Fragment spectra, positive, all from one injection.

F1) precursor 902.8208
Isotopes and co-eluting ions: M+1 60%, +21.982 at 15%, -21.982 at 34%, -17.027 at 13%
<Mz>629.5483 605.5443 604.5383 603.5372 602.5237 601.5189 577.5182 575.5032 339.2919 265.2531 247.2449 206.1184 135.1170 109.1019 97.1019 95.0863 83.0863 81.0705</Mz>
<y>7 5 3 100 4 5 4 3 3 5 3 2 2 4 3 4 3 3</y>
<label>"" "" "" "" "" "" "" "" "" "" "" "" "" "" "" "C7H11+" "" ""</label>
Assignment: Level 3: TG 54:3 | C57H104O6 | [M+NH4]+. Only the total of carbons and double bonds is known. Retention 390 s. Collision energy 25.

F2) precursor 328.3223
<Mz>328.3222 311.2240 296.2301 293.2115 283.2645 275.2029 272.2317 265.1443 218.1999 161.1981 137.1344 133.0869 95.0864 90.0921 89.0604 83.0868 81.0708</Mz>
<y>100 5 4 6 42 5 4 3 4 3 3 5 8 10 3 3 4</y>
<label>"C20H42NO2+ precursor" "" "" "" "C18H35O2+ loss of C2H7N" "" "" "" "" "" "C10H17+" "" "C7H11+" "C4H12NO+" "" "C6H11+" "C6H9+"</label>
Assignment: The ion is C20H42NO2+. Retention 390 s. Collision energy 25.
Ranked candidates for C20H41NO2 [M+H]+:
0.25 2-(dimethylamino)ethyl hexadecanoate, CCCCCCCCCCCCCCCC(=O)OCCN(C)C
0.07 1-(dimethylamino)ethyl hexadecanoate, CCCCCCCCCCCCCCCC(=O)OC(C)N(C)C
0.06 N-ethyl-N-(2-hydroxyethyl)hexadecanamide, CCCCCCCCCCCCCCCC(=O)N(CC)CCO
0.62 not listed

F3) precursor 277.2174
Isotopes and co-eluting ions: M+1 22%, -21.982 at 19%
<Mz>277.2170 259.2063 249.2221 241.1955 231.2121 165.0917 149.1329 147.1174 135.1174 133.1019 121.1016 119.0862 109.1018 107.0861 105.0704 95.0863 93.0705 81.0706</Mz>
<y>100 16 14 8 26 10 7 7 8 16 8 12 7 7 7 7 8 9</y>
<label>"C18H29O2+ precursor" "" "" "" "C17H27+ loss of CH2O2" "C10H13O2+" "C11H17+" "C11H15+" "C10H15+" "C10H13+" "C9H13+" "C9H11+" "C8H13+" "C8H11+" "C8H9+" "C7H11+" "C7H9+" "C6H9+"</label>
Assignment: The ion is C18H29O2+. Retention 391 s. Collision energy 25.

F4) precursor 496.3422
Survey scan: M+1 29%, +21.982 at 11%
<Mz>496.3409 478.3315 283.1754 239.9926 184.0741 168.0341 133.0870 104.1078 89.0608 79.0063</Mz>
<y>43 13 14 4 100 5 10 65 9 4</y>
<label>"C24H51NO7P+ precursor" "C24H49NO6P+ loss of H2O" "" "" "C5H15NO4P+" "" "" "C5H14NO+" "" ""</label>
Assignment: [M+H]+ of LPC 16:0, C24H50NO7P (rule-based lipid annotation). The spectrum gives chain length, not branching or attachment site. Retention 392 s. Collision energy 25.

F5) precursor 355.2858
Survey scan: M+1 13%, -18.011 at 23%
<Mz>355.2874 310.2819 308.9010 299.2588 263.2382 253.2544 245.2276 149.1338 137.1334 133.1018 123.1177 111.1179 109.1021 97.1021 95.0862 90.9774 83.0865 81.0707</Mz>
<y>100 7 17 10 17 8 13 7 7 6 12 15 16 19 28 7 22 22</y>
<label>"C21H39O4+ precursor" "" "" "" "C18H31O+ loss of C3H8O3" "C17H33O+" "C18H29+" "C11H17+" "C10H17+" "C10H13+" "C9H15+" "C8H15+" "C8H13+" "C7H13+" "C7H11+" "" "C6H11+" "C6H9+"</label>
Assignment: The ion is C21H39O4+. Possibly formed in the source. Retention 392 s. Collision energy 25.

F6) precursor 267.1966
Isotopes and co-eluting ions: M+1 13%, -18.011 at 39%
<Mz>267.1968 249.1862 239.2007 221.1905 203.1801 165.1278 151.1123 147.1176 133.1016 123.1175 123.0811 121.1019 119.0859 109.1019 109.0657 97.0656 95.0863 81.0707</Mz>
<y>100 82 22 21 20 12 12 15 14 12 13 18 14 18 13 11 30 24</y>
<label>"C16H27O3+ precursor" "C16H25O2+ loss of H2O" "" "" "" "" "C10H15O+" "C11H15+" "C10H13+" "C9H15+" "C8H11O+" "C9H13+" "C9H11+" "C8H13+" "C7H9O+" "C6H9O+" "C7H11+" "C6H9+"</label>
Assignment: The ion is C16H27O3+. Retention 392 s. Collision energy 25.

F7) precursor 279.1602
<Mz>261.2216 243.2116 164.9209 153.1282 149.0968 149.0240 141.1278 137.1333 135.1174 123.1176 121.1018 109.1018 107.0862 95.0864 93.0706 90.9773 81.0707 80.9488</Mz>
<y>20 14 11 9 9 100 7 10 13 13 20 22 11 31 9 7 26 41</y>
<label>"" "" "" "C10H17O+" "C10H13O+" "C8H5O3+" "C9H17O+" "C10H17+" "C10H15+" "C9H15+" "C9H13+" "C8H13+" "C8H11+" "C7H11+" "C7H9+" "" "C6H9+" ""</label>
Assignment: The ion is C16H23O4+. Retention 393 s. Collision energy 25.

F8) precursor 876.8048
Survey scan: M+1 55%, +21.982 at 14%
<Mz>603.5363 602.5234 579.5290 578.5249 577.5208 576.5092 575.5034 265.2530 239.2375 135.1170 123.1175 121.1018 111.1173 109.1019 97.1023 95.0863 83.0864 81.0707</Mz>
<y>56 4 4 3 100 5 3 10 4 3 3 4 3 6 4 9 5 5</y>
<label>"" "" "" "" "" "" "" "" "" "" "" "C9H13+" "" "C8H13+" "" "C7H11+" "C6H11+" "C6H9+"</label>
Assignment: Lipid: TG 52:2 (C55H102O6, [M+NH4]+). Retention 393 s. Collision energy 25.

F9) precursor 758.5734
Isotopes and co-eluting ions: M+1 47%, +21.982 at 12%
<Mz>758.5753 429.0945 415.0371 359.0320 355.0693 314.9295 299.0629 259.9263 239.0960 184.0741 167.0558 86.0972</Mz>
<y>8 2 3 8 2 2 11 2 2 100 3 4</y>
<label>"C42H81NO8P+ precursor" "" "" "" "" "" "" "" "" "C5H15NO4P+" "" ""</label>
Assignment: phosphatidylcholine; PC 34:2; C42H80NO8P; [M+H]+. Retention 394 s. Collision energy 25.

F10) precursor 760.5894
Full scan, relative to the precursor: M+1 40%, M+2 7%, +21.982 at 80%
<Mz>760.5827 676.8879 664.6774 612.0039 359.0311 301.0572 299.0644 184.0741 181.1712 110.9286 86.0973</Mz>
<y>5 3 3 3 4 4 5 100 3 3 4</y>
<label>"C42H83NO8P+ precursor" "" "" "" "" "" "" "C5H15NO4P+" "" "" ""</label>
Assignment: Fragments are those of a phosphatidylcholine. Mass fits PC 34:1, C42H82NO8P, as [M+H]+. Retention 394 s. Collision energy 25.

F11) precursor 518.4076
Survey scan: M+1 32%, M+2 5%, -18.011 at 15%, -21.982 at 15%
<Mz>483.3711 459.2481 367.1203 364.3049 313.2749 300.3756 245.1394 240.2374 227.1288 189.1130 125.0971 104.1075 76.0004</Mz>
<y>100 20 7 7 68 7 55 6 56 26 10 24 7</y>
<label>"C28H51O6+ loss of H2O + NH3" "" "" "" "" "" "" "" "C12H19O4+" "C9H17O4+" "C8H13O+" "" ""</label>
Assignment: The ion is C28H56NO7+. Retention 394 s. Collision energy 25.

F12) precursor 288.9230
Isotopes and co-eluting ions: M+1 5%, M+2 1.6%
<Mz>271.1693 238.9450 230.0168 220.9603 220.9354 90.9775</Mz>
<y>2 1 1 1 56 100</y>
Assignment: Unknown. Retention 396 s. Collision energy 25.

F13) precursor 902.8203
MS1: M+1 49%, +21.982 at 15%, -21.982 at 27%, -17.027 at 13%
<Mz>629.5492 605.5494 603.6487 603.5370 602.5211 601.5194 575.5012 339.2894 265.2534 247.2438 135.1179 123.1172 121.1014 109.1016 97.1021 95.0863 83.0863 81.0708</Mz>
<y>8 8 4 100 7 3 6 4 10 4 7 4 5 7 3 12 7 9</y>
<label>"" "" "C42H83O+" "" "C38H68NO4+" "" "" "" "" "" "C10H15+" "" "C9H13+" "C8H13+" "" "C7H11+" "C6H11+" "C6H9+"</label>
Assignment: [M+NH4]+ of TG 54:3, C57H104O6 (rule-based lipid annotation). Retention 397 s. Collision energy 25.

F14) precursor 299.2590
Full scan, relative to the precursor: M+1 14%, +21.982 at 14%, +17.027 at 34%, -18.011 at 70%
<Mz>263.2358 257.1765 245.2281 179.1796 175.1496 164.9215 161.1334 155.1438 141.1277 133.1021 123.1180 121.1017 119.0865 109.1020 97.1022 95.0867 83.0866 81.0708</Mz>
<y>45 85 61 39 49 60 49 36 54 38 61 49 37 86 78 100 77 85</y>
<label>"" "" "C18H29+ loss of 3 H2O" "" "" "" "C12H17+" "C10H19O+" "C9H17O+" "C10H13+" "C9H15+" "C9H13+" "C9H11+" "C8H13+" "C7H13+" "C7H11+" "C6H11+" "C6H9+"</label>
Assignment: The ion is C18H35O3+. Retention 397 s. Collision energy 25.
Ranked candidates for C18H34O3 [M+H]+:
0.09 FA 18:1+1O, CCCCCCCCC1OC1CCCCCCCC(=O)O
0.91 not listed

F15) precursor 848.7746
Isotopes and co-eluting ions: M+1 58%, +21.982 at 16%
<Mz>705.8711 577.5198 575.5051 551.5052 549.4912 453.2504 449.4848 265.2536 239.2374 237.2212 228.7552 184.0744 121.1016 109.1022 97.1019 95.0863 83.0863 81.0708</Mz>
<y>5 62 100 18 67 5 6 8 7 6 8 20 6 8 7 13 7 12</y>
<label>"" "" "" "" "C35H65O4+" "" "" "" "" "" "" "" "C9H13+" "C8H13+" "C7H13+" "C7H11+" "C6H11+" "C6H9+"</label>
Assignment: [M+NH4]+ of TG 50:2, C53H98O6 (rule-based lipid annotation). Sum composition; the individual chains are not resolved. Retention 399 s. Collision energy 25.

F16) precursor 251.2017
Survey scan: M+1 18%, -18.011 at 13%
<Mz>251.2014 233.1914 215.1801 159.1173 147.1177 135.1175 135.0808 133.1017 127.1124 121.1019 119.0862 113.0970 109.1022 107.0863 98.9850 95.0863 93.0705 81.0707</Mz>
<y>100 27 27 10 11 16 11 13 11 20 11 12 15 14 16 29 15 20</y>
<label>"C16H27O2+ precursor" "C16H25O+ loss of H2O" "" "" "C11H15+" "C10H15+" "C9H11O+" "C10H13+" "C8H15O+" "C9H13+" "C9H11+" "C7H13O+" "C8H13+" "C8H11+" "" "C7H11+" "C7H9+" "C6H9+"</label>
Assignment: The ion is C16H27O2+. Retention 399 s. Collision energy 25.

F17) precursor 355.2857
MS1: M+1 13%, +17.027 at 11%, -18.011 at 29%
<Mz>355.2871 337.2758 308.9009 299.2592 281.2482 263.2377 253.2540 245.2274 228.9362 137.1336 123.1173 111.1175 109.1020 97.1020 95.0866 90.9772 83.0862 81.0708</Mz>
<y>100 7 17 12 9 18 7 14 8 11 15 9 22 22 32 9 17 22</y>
<label>"C21H39O4+ precursor" "C21H37O3+ loss of H2O" "" "" "" "" "C17H33O+" "" "" "C10H17+" "C9H15+" "C8H15+" "C8H13+" "C7H13+" "C7H11+" "" "C6H11+" "C6H9+"</label>
Assignment: The ion is C21H39O4+. Retention 399 s. Collision energy 25.

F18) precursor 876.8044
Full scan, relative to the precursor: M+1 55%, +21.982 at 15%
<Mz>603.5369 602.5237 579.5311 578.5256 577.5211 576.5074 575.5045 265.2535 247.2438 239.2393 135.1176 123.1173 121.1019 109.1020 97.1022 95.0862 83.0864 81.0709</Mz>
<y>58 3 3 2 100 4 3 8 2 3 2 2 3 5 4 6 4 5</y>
<label>"" "" "" "" "" "" "" "" "" "" "" "" "" "C8H13+" "C7H13+" "C7H11+" "C6H11+" "C6H9+"</label>
Assignment: triacylglycerol; TG 52:2; C55H102O6; [M+NH4]+. Sum composition; the individual chains are not resolved. Retention 400 s. Collision energy 25.

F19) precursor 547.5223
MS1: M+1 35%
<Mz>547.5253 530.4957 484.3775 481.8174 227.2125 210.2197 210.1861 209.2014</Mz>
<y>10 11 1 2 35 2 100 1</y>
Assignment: Not annotated. Retention 401 s. Collision energy 25.

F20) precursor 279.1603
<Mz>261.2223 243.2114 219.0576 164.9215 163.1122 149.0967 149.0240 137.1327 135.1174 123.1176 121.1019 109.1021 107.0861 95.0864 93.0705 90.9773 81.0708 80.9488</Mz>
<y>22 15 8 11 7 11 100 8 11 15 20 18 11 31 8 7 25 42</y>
<label>"" "" "" "" "C11H15O+" "C10H13O+" "C8H5O3+" "C10H17+" "C10H15+" "C9H15+" "C9H13+" "C8H13+" "C8H11+" "C7H11+" "C7H9+" "" "C6H9+" ""</label>
Assignment: The ion is C16H23O4+. Retention 401 s. Collision energy 25.

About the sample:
Species: Mus musculus
Mass spectrometer: Thermo Q Exactive Plus Orbitrap
Study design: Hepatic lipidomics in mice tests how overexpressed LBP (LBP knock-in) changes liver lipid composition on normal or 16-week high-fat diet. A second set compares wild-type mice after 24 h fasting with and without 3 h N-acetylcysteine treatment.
Genotype: wild type
Method: positive mode, reversed phase C18
Treatment: normal diet
Time: 16 weeks
Material: liver
Title: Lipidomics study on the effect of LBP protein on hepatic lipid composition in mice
